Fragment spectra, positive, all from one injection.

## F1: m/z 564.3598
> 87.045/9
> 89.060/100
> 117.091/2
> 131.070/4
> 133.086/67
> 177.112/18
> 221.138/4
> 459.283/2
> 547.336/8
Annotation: Neutral formula C24H50O13 ([M+NH4]+); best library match dodecaethylene glycol, SMILES OCCOCCOCCOCCOCCOCCOCCOCCOCCOCCOCCOCCO. Eluted at 258 s.
Annotated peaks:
- 87.045 C4H7O2+
- 89.060 C4H9O2+
- 117.091 C6H13O2+
- 131.070 C6H11O3+
- 133.086 C6H13O3+
- 177.112 C8H17O4+
- 221.138 C10H21O5+
- 547.336 C24H51O13+ (NH3 lost)

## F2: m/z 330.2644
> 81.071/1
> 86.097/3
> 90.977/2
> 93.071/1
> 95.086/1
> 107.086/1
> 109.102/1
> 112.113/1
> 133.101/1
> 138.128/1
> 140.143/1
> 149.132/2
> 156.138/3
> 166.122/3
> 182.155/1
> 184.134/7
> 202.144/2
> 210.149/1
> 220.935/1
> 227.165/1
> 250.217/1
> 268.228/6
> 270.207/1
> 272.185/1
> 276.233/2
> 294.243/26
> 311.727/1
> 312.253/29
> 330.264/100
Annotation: C18H36NO4+; most likely C18H35NO4 as [M+H]+. No structure assigned. Confidence 0.80. Eluted at 259 s.
Annotated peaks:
- 81.071 C6H9+
- 86.097 C5H12N+
- 95.086 C7H11+
- 112.113 C7H14N+
- 138.128 C9H16N+
- 149.132 C11H17+
- 156.138 C9H18NO+
- 166.122 C10H16NO+
- 184.134 C10H18NO2+
- 202.144 C10H20NO3+
- 268.228 C16H30NO2+ (C2H6O2 lost)
- 270.207 C15H28NO3+ (C3H8O lost)
- 276.233 C18H30NO+ (3 H2O lost)
- 294.243 C18H32NO2+ (2 H2O lost)
- 312.253 C18H34NO3+ (H2O lost)
- 330.264 precursor

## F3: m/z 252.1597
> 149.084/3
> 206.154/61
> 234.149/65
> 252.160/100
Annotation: C14H22NO3+; most likely C14H21NO3 as [M+H]+. No structure assigned. Confidence 0.93. Eluted at 265 s.
Annotated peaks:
- 206.154 C13H20NO+ (CH2O2 lost)
- 234.149 C14H20NO2+ (H2O lost)
- 252.160 precursor
Chance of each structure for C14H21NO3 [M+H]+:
- 10% CC(C)CC(NCCc1ccc(O)cc1)C(=O)O
- 6% 8-(5-hydroxy-6-methyl-2-pyridinyl)octanoic acid, Cc1nc(CCCCCCCC(=O)O)ccc1O
- 5% 2-[(2-hydroxy-2-phenylethyl)amino]-4-methylpentanoic acid, CC(C)CC(NCC(O)c1ccccc1)C(=O)O
- 79% none of these

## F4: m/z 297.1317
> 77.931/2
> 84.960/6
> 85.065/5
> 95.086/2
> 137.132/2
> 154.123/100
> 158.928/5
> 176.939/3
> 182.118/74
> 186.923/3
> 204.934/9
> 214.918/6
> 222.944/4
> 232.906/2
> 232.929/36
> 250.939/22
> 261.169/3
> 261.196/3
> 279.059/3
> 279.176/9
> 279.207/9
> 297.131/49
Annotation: Not annotated. Eluted at 266 s.

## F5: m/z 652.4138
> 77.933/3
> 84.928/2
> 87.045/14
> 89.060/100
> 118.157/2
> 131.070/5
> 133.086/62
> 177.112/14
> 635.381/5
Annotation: C28H58O15, [M+NH4]+: HO-PEG14-OH or an isomer (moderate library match). OCCOCCOCCOCCOCCOCCOCCOCCOCCOCCOCCOCCOCCOCCO. Eluted at 271 s.
Annotated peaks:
- 87.045 C4H7O2+
- 89.060 C4H9O2+
- 133.086 C6H13O3+
- 177.112 C8H17O4+

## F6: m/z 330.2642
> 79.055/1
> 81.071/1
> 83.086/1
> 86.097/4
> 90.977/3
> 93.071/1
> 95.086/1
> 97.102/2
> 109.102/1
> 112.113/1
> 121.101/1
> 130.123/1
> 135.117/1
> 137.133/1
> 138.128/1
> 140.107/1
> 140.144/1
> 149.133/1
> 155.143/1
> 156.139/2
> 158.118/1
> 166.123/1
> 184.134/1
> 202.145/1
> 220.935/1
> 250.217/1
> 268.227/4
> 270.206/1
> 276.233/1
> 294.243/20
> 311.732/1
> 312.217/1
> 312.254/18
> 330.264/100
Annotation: C18H36NO4+; most likely C18H35NO4 as [M+H]+. No structure assigned. Confidence 0.83. Eluted at 272 s.
Annotated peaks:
- 81.071 C6H9+
- 86.097 C5H12N+
- 95.086 C7H11+
- 97.102 C7H13+
- 109.102 C8H13+
- 137.133 C10H17+
- 140.144 C9H18N+
- 155.143 C10H19O+
- 156.139 C9H18NO+
- 158.118 C8H16NO2+
- 166.123 C10H16NO+
- 184.134 C10H18NO2+
- 268.227 C16H30NO2+ (C2H6O2 lost)
- 276.233 C18H30NO+ (3 H2O lost)
- 294.243 C18H32NO2+ (2 H2O lost)
- 312.254 C18H34NO3+ (H2O lost)
- 330.264 precursor

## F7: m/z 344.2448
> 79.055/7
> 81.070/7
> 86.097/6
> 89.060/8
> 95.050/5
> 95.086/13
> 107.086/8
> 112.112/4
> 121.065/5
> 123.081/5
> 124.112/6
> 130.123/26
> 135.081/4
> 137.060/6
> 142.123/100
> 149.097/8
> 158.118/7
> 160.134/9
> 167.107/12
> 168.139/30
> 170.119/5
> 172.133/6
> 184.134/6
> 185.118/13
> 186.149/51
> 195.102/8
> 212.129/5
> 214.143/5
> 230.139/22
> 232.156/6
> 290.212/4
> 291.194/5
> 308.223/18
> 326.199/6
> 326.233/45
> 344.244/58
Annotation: Best ion formula, uncertain: C18H34NO5+. Confidence 0.72. Eluted at 275 s.
Annotated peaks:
- 79.055 C6H7+
- 81.070 C6H9+
- 86.097 C5H12N+
- 95.050 C6H7O+
- 95.086 C7H11+
- 107.086 C8H11+
- 112.112 C7H14N+
- 121.065 C8H9O+
- 123.081 C8H11O+
- 124.112 C8H14N+
- 130.123 C7H16NO+
- 135.081 C9H11O+
- 137.060 C8H9O2+
- 142.123 C8H16NO+
- 149.097 C10H13O+
- 158.118 C8H16NO2+
- 160.134 C8H18NO2+
- 167.107 C10H15O2+
- 168.139 C10H18NO+
- 170.119 C9H16NO2+
- 172.133 C9H18NO2+
- 184.134 C10H18NO2+
- 185.118 C10H17O3+
- 186.149 C10H20NO2+
- 212.129 C11H18NO3+
- 230.139 C11H20NO4+
- 232.156 C11H22NO4+
- 290.212 C18H28NO2+ (3 H2O lost)
- 308.223 C18H30NO3+ (2 H2O lost)
- 326.233 C18H32NO4+ (H2O lost)
- 344.244 precursor

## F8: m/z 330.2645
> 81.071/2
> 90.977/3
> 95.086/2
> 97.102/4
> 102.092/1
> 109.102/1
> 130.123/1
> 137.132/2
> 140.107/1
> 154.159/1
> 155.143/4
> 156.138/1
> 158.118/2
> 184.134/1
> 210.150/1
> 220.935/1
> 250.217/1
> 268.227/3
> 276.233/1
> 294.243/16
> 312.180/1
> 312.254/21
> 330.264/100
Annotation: C18H36NO4+; most likely C18H35NO4 as [M+H]+. No structure assigned. Confidence 0.84. Eluted at 277 s.
Annotated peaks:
- 81.071 C6H9+
- 95.086 C7H11+
- 97.102 C7H13+
- 102.092 C5H12NO+
- 137.132 C10H17+
- 140.107 C8H14NO+
- 155.143 C10H19O+
- 158.118 C8H16NO2+
- 268.227 C16H30NO2+ (C2H6O2 lost)
- 294.243 C18H32NO2+ (2 H2O lost)
- 312.254 C18H34NO3+ (H2O lost)
- 330.264 precursor

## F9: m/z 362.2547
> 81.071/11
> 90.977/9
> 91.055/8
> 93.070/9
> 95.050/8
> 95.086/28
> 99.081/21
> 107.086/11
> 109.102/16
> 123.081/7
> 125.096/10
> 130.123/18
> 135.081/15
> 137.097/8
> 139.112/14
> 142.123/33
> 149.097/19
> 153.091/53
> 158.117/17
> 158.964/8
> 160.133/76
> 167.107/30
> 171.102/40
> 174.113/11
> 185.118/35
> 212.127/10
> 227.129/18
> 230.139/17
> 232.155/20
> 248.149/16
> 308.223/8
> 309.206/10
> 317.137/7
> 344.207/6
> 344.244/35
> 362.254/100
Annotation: Best ion formula, uncertain: C18H36NO6+. Another ion of the same compound would help confirm this. Confidence 0.64. Eluted at 277 s.
Annotated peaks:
- 81.071 C6H9+
- 91.055 C7H7+
- 93.070 C7H9+
- 95.050 C6H7O+
- 95.086 C7H11+
- 99.081 C6H11O+
- 107.086 C8H11+
- 109.102 C8H13+
- 123.081 C8H11O+
- 125.096 C8H13O+
- 130.123 C7H16NO+
- 135.081 C9H11O+
- 137.097 C9H13O+
- 139.112 C9H15O+
- 142.123 C8H16NO+
- 149.097 C10H13O+
- 153.091 C9H13O2+
- 158.117 C8H16NO2+
- 160.133 C8H18NO2+
- 167.107 C10H15O2+
- 171.102 C9H15O3+
- 174.113 C8H16NO3+
- 185.118 C10H17O3+
- 230.139 C11H20NO4+
- 232.155 C11H22NO4+
- 248.149 C11H22NO5+
- 308.223 C18H30NO3+ (3 H2O lost)
- 309.206 C18H29O4+ (2 H2O + NH3 lost)
- 344.244 C18H34NO5+ (H2O lost)
- 362.254 precursor

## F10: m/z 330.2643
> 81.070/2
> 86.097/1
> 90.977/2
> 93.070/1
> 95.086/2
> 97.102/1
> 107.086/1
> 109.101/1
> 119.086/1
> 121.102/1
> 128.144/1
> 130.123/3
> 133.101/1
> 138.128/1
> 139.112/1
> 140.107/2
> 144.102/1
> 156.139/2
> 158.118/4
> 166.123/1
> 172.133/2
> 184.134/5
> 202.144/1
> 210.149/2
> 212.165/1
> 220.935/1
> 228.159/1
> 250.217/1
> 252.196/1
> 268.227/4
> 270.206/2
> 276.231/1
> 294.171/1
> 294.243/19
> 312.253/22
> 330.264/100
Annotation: C18H36NO4+; most likely C18H35NO4 as [M+H]+. No structure assigned. Confidence 0.82. Eluted at 282 s.
Annotated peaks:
- 81.070 C6H9+
- 86.097 C5H12N+
- 95.086 C7H11+
- 97.102 C7H13+
- 130.123 C7H16NO+
- 138.128 C9H16N+
- 140.107 C8H14NO+
- 156.139 C9H18NO+
- 158.118 C8H16NO2+
- 166.123 C10H16NO+
- 172.133 C9H18NO2+
- 184.134 C10H18NO2+
- 202.144 C10H20NO3+
- 212.165 C12H22NO2+
- 268.227 C16H30NO2+ (C2H6O2 lost)
- 270.206 C15H28NO3+ (C3H8O lost)
- 294.243 C18H32NO2+ (2 H2O lost)
- 312.253 C18H34NO3+ (H2O lost)
- 330.264 precursor

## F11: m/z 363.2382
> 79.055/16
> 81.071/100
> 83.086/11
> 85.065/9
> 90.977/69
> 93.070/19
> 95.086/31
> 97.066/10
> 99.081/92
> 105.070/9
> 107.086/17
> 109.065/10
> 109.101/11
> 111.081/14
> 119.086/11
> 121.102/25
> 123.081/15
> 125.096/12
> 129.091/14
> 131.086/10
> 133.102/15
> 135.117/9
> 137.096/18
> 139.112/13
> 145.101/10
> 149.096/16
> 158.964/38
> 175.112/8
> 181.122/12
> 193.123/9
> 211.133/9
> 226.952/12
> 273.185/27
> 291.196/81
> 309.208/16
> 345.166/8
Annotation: C18H35O7+; most likely C18H34O7 as [M+H]+. No structure assigned. Confidence 0.94. Eluted at 284 s.
Annotated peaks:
- 79.055 C6H7+
- 81.071 C6H9+
- 83.086 C6H11+
- 85.065 C5H9O+
- 93.070 C7H9+
- 95.086 C7H11+
- 97.066 C6H9O+
- 99.081 C6H11O+
- 105.070 C8H9+
- 107.086 C8H11+
- 109.065 C7H9O+
- 109.101 C8H13+
- 111.081 C7H11O+
- 119.086 C9H11+
- 121.102 C9H13+
- 123.081 C8H11O+
- 125.096 C8H13O+
- 129.091 C7H13O2+
- 131.086 C10H11+
- 133.102 C10H13+
- 135.117 C10H15+
- 137.096 C9H13O+
- 139.112 C9H15O+
- 145.101 C11H13+
- 149.096 C10H13O+
- 175.112 C12H15O+
- 181.122 C11H17O2+
- 193.123 C12H17O2+
- 273.185 C18H25O2+ (H10O5 lost)
- 291.196 C18H27O3+ (H8O4 lost)
- 309.208 C18H29O4+ (3 H2O lost)

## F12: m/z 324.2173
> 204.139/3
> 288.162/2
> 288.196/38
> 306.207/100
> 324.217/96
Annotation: C18H30NO4+; most likely C18H29NO4 as [M+H]+. No structure assigned. Confidence 0.99. Eluted at 288 s.
Annotated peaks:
- 288.196 C18H26NO2+ (2 H2O lost)
- 306.207 C18H28NO3+ (H2O lost)
- 324.217 precursor

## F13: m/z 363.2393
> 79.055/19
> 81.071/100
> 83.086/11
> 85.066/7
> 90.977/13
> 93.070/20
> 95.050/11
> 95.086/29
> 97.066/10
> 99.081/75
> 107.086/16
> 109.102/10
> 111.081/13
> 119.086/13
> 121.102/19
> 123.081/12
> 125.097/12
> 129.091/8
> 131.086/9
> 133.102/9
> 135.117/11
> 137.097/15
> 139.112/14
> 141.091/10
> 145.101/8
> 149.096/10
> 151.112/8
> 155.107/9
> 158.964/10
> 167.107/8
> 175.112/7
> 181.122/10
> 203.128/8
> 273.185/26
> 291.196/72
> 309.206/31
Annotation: C18H35O7+; most likely C18H34O7 as [M+H]+. No structure assigned. Confidence 0.96. Eluted at 289 s.
Annotated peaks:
- 79.055 C6H7+
- 81.071 C6H9+
- 83.086 C6H11+
- 85.066 C5H9O+
- 93.070 C7H9+
- 95.050 C6H7O+
- 95.086 C7H11+
- 97.066 C6H9O+
- 99.081 C6H11O+
- 107.086 C8H11+
- 109.102 C8H13+
- 111.081 C7H11O+
- 119.086 C9H11+
- 121.102 C9H13+
- 123.081 C8H11O+
- 125.097 C8H13O+
- 129.091 C7H13O2+
- 131.086 C10H11+
- 133.102 C10H13+
- 135.117 C10H15+
- 137.097 C9H13O+
- 139.112 C9H15O+
- 141.091 C8H13O2+
- 145.101 C11H13+
- 149.096 C10H13O+
- 151.112 C10H15O+
- 155.107 C9H15O2+
- 167.107 C10H15O2+
- 175.112 C12H15O+
- 181.122 C11H17O2+
- 203.128 C10H19O4+
- 273.185 C18H25O2+ (H10O5 lost)
- 291.196 C18H27O3+ (H8O4 lost)
- 309.206 C18H29O4+ (3 H2O lost)

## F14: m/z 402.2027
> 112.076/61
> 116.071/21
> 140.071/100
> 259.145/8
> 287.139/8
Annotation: C21H28N3O5+; most likely C21H27N3O5 as [M+H]+. No structure assigned. Confidence 1.00. Eluted at 291 s.
Annotated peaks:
- 112.076 C6H10NO+
- 116.071 C5H10NO2+
- 140.071 C7H10NO2+
- 259.145 C15H19N2O2+
- 287.139 C16H19N2O3+
Chance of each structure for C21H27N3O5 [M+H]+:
- 20% CC(=O)N1CCCC1C(=O)NC(Cc1ccccc1)C(=O)N1CCCC1C(=O)O (in silico)
- 80% none of these

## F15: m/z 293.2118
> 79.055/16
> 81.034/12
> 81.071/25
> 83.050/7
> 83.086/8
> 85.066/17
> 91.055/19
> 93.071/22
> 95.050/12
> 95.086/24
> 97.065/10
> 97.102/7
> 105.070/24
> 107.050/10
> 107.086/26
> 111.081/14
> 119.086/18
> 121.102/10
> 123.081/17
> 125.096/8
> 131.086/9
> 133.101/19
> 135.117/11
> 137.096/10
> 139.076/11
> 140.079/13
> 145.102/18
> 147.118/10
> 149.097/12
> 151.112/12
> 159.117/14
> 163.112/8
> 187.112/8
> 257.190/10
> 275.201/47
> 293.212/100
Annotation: The ion is C18H29O3+. Confidence 1.00. Eluted at 294 s.
Annotated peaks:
- 79.055 C6H7+
- 81.034 C5H5O+
- 81.071 C6H9+
- 83.050 C5H7O+
- 83.086 C6H11+
- 85.066 C5H9O+
- 91.055 C7H7+
- 93.071 C7H9+
- 95.050 C6H7O+
- 95.086 C7H11+
- 97.065 C6H9O+
- 97.102 C7H13+
- 105.070 C8H9+
- 107.050 C7H7O+
- 107.086 C8H11+
- 111.081 C7H11O+
- 119.086 C9H11+
- 121.102 C9H13+
- 123.081 C8H11O+
- 125.096 C8H13O+
- 131.086 C10H11+
- 133.101 C10H13+
- 135.117 C10H15+
- 137.096 C9H13O+
- 139.076 C8H11O2+
- 145.102 C11H13+
- 147.118 C11H15+
- 149.097 C10H13O+
- 151.112 C10H15O+
- 159.117 C12H15+
- 163.112 C11H15O+
- 257.190 C18H25O+ (2 H2O lost)
- 275.201 C18H27O2+ (H2O lost)
- 293.212 precursor

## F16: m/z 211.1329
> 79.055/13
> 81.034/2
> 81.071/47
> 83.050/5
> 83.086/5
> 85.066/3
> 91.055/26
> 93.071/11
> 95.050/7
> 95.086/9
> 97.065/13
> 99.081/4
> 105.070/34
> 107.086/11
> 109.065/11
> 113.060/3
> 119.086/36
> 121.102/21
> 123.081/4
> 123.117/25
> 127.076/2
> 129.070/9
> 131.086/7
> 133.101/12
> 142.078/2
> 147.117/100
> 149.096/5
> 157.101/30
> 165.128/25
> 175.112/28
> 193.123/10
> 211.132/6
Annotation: The ion is C12H19O3+. May be an in-source fragment. Confidence 1.00. Eluted at 297 s.
Annotated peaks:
- 79.055 C6H7+
- 81.071 C6H9+
- 83.050 C5H7O+
- 83.086 C6H11+
- 91.055 C7H7+
- 93.071 C7H9+
- 95.050 C6H7O+
- 95.086 C7H11+
- 97.065 C6H9O+
- 105.070 C8H9+
- 107.086 C8H11+
- 109.065 C7H9O+
- 119.086 C9H11+ (C3H8O3 lost)
- 121.102 C9H13+ (C3H6O3 lost)
- 123.117 C9H15+ (C3H4O3 lost)
- 129.070 C10H9+ (C2H10O3 lost)
- 131.086 C10H11+ (C2H8O3 lost)
- 133.101 C10H13+ (C2H6O3 lost)
- 147.117 C11H15+ (CH2O2 + H2O lost)
- 149.096 C10H13O+ (C2H6O2 lost)
- 157.101 C12H13+ (3 H2O lost)
- 165.128 C11H17O+ (CH2O2 lost)
- 175.112 C12H15O+ (2 H2O lost)
- 193.123 C12H17O2+ (H2O lost)
- 211.132 precursor

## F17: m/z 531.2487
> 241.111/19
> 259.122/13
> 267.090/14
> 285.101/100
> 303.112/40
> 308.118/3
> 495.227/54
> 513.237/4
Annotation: No confident match or formula. Eluted at 300 s.

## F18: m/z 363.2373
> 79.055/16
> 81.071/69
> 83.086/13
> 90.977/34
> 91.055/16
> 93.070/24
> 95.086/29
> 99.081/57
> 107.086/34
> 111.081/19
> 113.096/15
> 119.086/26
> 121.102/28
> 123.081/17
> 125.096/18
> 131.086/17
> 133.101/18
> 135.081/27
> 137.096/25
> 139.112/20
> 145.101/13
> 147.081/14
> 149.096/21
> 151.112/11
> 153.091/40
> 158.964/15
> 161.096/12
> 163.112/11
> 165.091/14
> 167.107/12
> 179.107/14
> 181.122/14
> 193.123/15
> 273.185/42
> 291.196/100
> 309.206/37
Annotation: C18H35O7+; most likely C18H34O7 as [M+H]+. No structure assigned. Confidence 0.96. Eluted at 301 s.
Annotated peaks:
- 79.055 C6H7+
- 81.071 C6H9+
- 83.086 C6H11+
- 91.055 C7H7+
- 93.070 C7H9+
- 95.086 C7H11+
- 99.081 C6H11O+
- 107.086 C8H11+
- 111.081 C7H11O+
- 113.096 C7H13O+
- 119.086 C9H11+
- 121.102 C9H13+
- 123.081 C8H11O+
- 125.096 C8H13O+
- 131.086 C10H11+
- 133.101 C10H13+
- 135.081 C9H11O+
- 137.096 C9H13O+
- 139.112 C9H15O+
- 145.101 C11H13+
- 147.081 C10H11O+
- 149.096 C10H13O+
- 151.112 C10H15O+
- 153.091 C9H13O2+
- 161.096 C11H13O+
- 163.112 C11H15O+
- 165.091 C10H13O2+
- 167.107 C10H15O2+
- 179.107 C11H15O2+
- 181.122 C11H17O2+
- 193.123 C12H17O2+
- 273.185 C18H25O2+ (H10O5 lost)
- 291.196 C18H27O3+ (H8O4 lost)
- 309.206 C18H29O4+ (3 H2O lost)

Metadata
Sample origin: Mus musculus
Acquired on: Q Exactive
Study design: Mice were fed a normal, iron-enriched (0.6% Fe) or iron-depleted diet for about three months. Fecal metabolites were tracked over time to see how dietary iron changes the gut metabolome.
Extract: methanol-water (4:1)
Material: feces
Health: healthy
Method: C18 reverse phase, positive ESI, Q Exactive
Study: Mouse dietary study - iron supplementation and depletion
Keywords: Dietary study, iron, metals
Repository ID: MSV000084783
